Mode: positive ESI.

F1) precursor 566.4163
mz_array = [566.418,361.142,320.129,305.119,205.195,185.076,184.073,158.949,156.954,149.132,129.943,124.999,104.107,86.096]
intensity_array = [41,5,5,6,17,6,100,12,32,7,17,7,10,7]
ion = ["C29H61NO7P+ (precursor)","","","","C15H25+","","C5H15NO4P+","","CH2O7P+","","","C2H6O4P+","C5H14NO+","C5H12N+"]
-> lysophosphatidylcholine; LPC 21:0; C29H60NO7P; [M+H]+. The spectrum gives chain length, not branching or attachment site. Retention 13.8 min.

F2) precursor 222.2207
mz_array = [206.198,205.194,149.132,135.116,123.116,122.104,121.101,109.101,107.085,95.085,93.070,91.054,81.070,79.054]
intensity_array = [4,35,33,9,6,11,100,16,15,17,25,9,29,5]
ion = ["","C15H25+ (loss of NH3)","","C10H15+ (loss of C5H13N)","C9H15+ (loss of C6H13N)","","","C8H13+","C8H11+","C7H11+","C7H9+","C7H7+","C6H9+","C6H7+"]
-> Ion formula C15H28N+; adduct and structure open. Confidence 1.00. Retention 13.6 min.

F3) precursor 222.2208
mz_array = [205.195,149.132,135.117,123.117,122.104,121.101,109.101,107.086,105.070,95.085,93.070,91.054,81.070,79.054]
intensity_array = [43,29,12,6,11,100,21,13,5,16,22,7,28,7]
ion = ["C15H25+ (loss of NH3)","","C10H15+ (loss of C5H13N)","C9H15+ (loss of C6H13N)","","","C8H13+","C8H11+","C8H9+","C7H11+","C7H9+","C7H7+","C6H9+","C6H7+"]
-> Ion formula C15H28N+; adduct and structure open. Confidence 1.00. Retention 13.7 min.

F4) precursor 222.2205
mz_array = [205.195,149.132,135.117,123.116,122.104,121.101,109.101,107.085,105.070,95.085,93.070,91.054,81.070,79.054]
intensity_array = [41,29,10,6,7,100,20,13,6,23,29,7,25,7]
ion = ["C15H25+ (loss of NH3)","","C10H15+ (loss of C5H13N)","C9H15+ (loss of C6H13N)","","","C8H13+","C8H11+","C8H9+","C7H11+","C7H9+","C7H7+","C6H9+","C6H7+"]
-> Ion formula C15H28N+; adduct and structure open. Confidence 1.00. Retention 13.6 min.

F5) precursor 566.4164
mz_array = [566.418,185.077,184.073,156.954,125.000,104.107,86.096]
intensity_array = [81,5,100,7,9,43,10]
ion = ["C29H61NO7P+ (precursor)","","C5H15NO4P+","CH2O7P+","C2H6O4P+","C5H14NO+","C5H12N+"]
-> Lipid: LPC 21:0 (C29H60NO7P, [M+H]+). Retention 14.0 min.

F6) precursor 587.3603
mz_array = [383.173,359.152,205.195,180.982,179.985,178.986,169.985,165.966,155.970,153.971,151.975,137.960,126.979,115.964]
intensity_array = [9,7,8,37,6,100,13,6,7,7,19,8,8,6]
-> Unassigned. Retention 13.7 min.

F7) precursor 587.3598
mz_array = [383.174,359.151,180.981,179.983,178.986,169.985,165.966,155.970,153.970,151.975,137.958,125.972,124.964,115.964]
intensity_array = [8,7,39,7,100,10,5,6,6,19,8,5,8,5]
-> Unassigned. Retention 13.7 min.

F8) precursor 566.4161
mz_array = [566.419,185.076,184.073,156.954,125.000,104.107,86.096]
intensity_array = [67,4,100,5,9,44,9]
ion = ["C29H61NO7P+ (precursor)","","C5H15NO4P+","CH2O7P+","C2H6O4P+","C5H14NO+","C5H12N+"]
-> lysophosphatidylcholine; LPC 21:0; C29H60NO7P; [M+H]+. Branching and the place of the chain on the backbone are not determined. Retention 14.0 min.

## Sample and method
Species: Dictyonella (sponge)
Study design: Marine sponges of many genera from several tropical locations were profiled by LC-MS/MS to study bromotyrosine alkaloids and their link to the microbiome. The design is observational, comparing sponge genera, with technical replicate injections per specimen.
Material: frozen sponge tissue
Method: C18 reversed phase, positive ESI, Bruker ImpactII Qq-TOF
Setting: Solomon Islands
Extract: dichloromethane-methanol (1:1)
Dataset: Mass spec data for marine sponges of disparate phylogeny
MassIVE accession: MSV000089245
